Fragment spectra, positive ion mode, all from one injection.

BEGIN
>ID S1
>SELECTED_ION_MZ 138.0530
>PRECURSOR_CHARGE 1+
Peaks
55.9333 = 21
58.9329 = 11
65.0392 = 7 C5H5+
67.0547 = 10 C5H7+
72.9373 = 11
78.0320 = 7 C5H4N+
81.9379 = 45
92.0497 = 45 C6H6N+
94.0656 = 67 C6H8N+
96.0780 = 13
109.9418 = 6
110.0589 = 6 C6H8NO+
120.9527 = 6
138.0547 = 100 C7H8NO2+ precursor
END
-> The ion is C7H8NO2+. Likely class: Pyridines and derivatives. Eluted at 0.2 min.

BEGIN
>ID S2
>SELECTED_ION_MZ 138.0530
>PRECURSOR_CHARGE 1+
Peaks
52.9480 = 4
55.9341 = 4
56.9618 = 4
78.0324 = 5 C5H4N+
81.9376 = 50
82.9393 = 7
92.0492 = 52 C6H6N+
93.0556 = 5
94.0646 = 41 C6H8N+
95.0682 = 13
96.0763 = 20
109.9436 = 4
120.9521 = 5
138.0544 = 100 C7H8NO2+ precursor
END
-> The ion is C7H8NO2+. Likely class: Pyridines and derivatives. Eluted at 0.2 min.

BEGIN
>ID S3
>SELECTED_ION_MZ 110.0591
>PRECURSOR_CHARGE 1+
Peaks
55.0545 = 21 C4H7+
55.9342 = 6
65.0378 = 12 C5H5+
67.0410 = 27
68.0476 = 8 C4H6N+
80.0487 = 5 C5H6N+
81.0552 = 7
81.9365 = 5
82.0644 = 16 C5H8N+
83.0679 = 4
92.0482 = 17 C6H6N+
94.0310 = 4
95.0371 = 3
110.0601 = 100 C6H8NO+ precursor
END
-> The ion is C6H8NO+. Likely class: Pyridines and derivatives. Eluted at 0.4 min.

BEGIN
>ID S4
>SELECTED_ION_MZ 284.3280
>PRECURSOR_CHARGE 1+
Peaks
57.0469 = 4
57.0697 = 18 C4H9+
58.0632 = 14
60.0805 = 100 C3H10N+
61.0815 = 5
71.0857 = 5 C5H11+
138.9593 = 5
150.9256 = 3
284.3295 = 7 C19H42N+ precursor
END
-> C19H42N+; most likely C19H42N as [M]+. No structure assigned. Likely class: Organonitrogen compounds. Eluted at 2.9 min.
Possible structures for C19H42N [M]+ (probability): cetrimonium, CCCCCCCCCCCCCCCC[N+](C)(C)C: 0.17; something else: 0.83

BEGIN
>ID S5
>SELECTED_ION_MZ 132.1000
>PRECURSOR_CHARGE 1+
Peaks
56.9453 = 3
56.9636 = 3
58.0647 = 100 C3H8N+
59.0729 = 80
60.0798 = 54 C3H10N+
64.9268 = 9
73.0280 = 48 C3H5O2+
92.9046 = 7
103.0525 = 4
104.1076 = 4
104.9526 = 6
107.0475 = 6
116.0687 = 3
132.1012 = 79 C6H14NO2+ precursor
END
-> The ion is C6H14NO2+. Likely class: Organonitrogen compounds. Eluted at 4.1 min.
Possible structures for C6H13NO2 [M+H]+ (probability): Beta-alanine betaine, C[N+](C)(C)CCC(=O)[O-]: 0.52; something else: 0.48

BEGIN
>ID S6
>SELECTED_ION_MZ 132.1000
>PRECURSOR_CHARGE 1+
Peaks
59.0734 = 4
60.0790 = 27 C3H10N+
73.0281 = 98 C3H5O2+
75.0316 = 3
86.0975 = 3
91.0501 = 3
104.1021 = 2
119.0828 = 6
132.1017 = 100 C6H14NO2+ precursor
END
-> The ion is C6H14NO2+. Likely class: Organonitrogen compounds. Eluted at 4.0 min.
Possible structures for C6H14NO2 [M]+ (probability): 2-formyloxyethyl(trimethyl)azanium, C[N+](C)(C)CCOC=O: 0.46; something else: 0.54

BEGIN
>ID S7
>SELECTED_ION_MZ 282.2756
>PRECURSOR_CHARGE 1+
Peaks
55.0532 = 100 C4H7+
57.0551 = 16
57.0704 = 55 C4H9+
60.0788 = 17
67.0535 = 23 C5H7+
69.0693 = 55 C5H9+
71.0478 = 18 C4H7O+
71.0826 = 25
79.0539 = 45 C6H7+
83.0858 = 54 C6H11+
85.0969 = 10
93.0678 = 47
94.0706 = 10
98.0703 = 16
END
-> The ion is C18H36NO+. Likely class: Fatty Acyls. Eluted at 3.0 min.

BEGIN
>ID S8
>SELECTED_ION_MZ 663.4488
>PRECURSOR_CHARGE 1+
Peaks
57.0687 = 7
182.0584 = 2
383.1371 = 6 C22H24O4P+
436.6856 = 2
439.2048 = 6 C26H32O4P+
495.2692 = 18 C30H40O4P+
496.2639 = 13
551.3265 = 49 C34H48O4P+
552.3314 = 16
553.3274 = 2
607.3908 = 100 C38H56O4P+
608.3922 = 57
609.3893 = 7
663.4546 = 99 C42H64O4P+ precursor
END
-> Neutral formula C42H63O4P ([M+H]+); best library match Tris(2,4-di-tert-butylphenyl)phosphate, SMILES CC(C)(C)c1ccc(OP(=O)(Oc2ccc(C(C)(C)C)cc2C(C)(C)C)Oc2ccc(C(C)(C)C)cc2C(C)(C)C)c(C(C)(C)C)c1. Isomers are not excluded. Compound class: Organic acids and derivatives / Organic phosphoric acids and derivatives. Eluted at 3.8 min.

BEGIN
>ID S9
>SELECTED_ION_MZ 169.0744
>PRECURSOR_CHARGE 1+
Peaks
63.0113 = 3
66.0255 = 4
91.0389 = 3
101.0276 = 4
114.0321 = 2
115.0417 = 100
116.0446 = 14
117.0436 = 2
128.0361 = 2
140.0354 = 6
141.0427 = 14 C9H5N2+
142.0513 = 7
167.0478 = 2
END
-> C11H9N2+; most likely C11H8N2 as [M+H]+. No structure assigned. Eluted at 1.1 min.
Possible structures for C11H8N2 [M+H]+ (probability): Norharman, c1ccc2c(c1)[nH]c1cnccc12: 0.38; 5-Carboline, c1ccc2c(c1)[nH]c1ccncc12: 0.05; Carboline, c1ccc2c(c1)[nH]c1ncccc12: 0.04; N#CC1C2=CC=NC2=CC2=CCC21: 0.03; something else: 0.50

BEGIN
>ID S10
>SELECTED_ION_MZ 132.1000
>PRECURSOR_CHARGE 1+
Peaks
58.0646 = 66 C3H8N+
59.0744 = 55
60.0801 = 20
62.9292 = 3
64.9249 = 8
66.0337 = 8 C4H4N+
73.0291 = 86 C3H5O2+
79.9427 = 8
104.0539 = 2
107.0465 = 9
107.0675 = 2
116.0671 = 7
117.0578 = 13
132.1017 = 100 C6H14NO2+ precursor
END
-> The ion is C6H14NO2+. Likely class: Organonitrogen compounds. Eluted at 4.0 min.
Possible structures for C6H13NO2 [M+H]+ (probability): Beta-alanine betaine, C[N+](C)(C)CCC(=O)[O-]: 0.52; something else: 0.48

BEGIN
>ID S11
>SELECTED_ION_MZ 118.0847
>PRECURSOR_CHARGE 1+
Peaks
58.0647 = 9 C3H8N+
59.0730 = 19
65.0365 = 2
78.0327 = 2
81.0451 = 1
89.9416 = 2
92.0247 = 3
92.0507 = 6
92.9974 = 1
93.0443 = 1
94.0372 = 2
94.0648 = 2
103.0524 = 2
118.0864 = 100 C5H12NO2+ precursor
END
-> The ion is C5H12NO2+. Eluted at 0.5 min.

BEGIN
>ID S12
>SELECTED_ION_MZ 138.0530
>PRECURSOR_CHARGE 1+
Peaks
51.0215 = 87 C4H3+
53.0386 = 83 C4H5+
54.0452 = 34
55.9348 = 14
56.0514 = 34
65.0387 = 66 C5H5+
66.0336 = 64 C4H4N+
77.0396 = 17 C6H5+
78.0346 = 100 C5H4N+
79.0419 = 67
80.0481 = 35 C5H6N+
92.0501 = 30 C6H6N+
93.0605 = 43
94.0674 = 10
END
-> The ion is C7H8NO2+. Likely class: Pyridines and derivatives. Eluted at 0.3 min.

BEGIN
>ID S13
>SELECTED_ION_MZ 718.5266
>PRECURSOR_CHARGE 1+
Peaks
57.0701 = 23 C4H9+
71.0851 = 41 C5H11+
73.0636 = 27 C4H9O+
85.0996 = 23 C6H13+
87.0451 = 7 C4H7O2+
88.0484 = 9
89.0590 = 100 C4H9O2+
90.0624 = 10
97.0994 = 16 C7H13+
99.1159 = 7 C7H15+
117.0931 = 10
133.0854 = 46 C6H13O3+
155.1728 = 6
235.1337 = 6 C14H19O3+
END
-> C35H76NO13+; most likely C35H72O13 as [M+NH4]+. No structure assigned. Likely class: Organooxygen compounds. Eluted at 2.4 min.
Possible structures for C35H72O13 [M+NH4]+ (probability): CCCCCCCCCCCOCCOCCOCCOCCOCCOCCOCCOCCOCCOCCOCCOCCO: 0.48; something else: 0.52

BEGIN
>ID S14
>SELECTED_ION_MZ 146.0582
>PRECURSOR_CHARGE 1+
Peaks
58.0626 = 3
65.0400 = 6 C5H5+
77.0364 = 9
80.0484 = 4 C5H6N+
91.0534 = 26 C7H7+
92.0578 = 5
101.0363 = 7
117.0572 = 27
118.0672 = 18
121.0469 = 4
121.0820 = 3
128.0492 = 10 C9H6N+
132.0723 = 3
146.0596 = 100 C9H8NO+ precursor
END
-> The ion is C9H8NO+. Likely class: Quinolines and derivatives. Eluted at 0.7 min.

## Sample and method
Organism: Antarctic bacteria
Mass spectrometer: Agilent QTOF
Study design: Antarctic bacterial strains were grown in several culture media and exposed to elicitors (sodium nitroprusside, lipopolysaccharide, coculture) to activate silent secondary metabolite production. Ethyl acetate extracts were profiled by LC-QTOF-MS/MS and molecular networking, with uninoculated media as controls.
Run details: treatment: untreated control; medium: GYA
Project: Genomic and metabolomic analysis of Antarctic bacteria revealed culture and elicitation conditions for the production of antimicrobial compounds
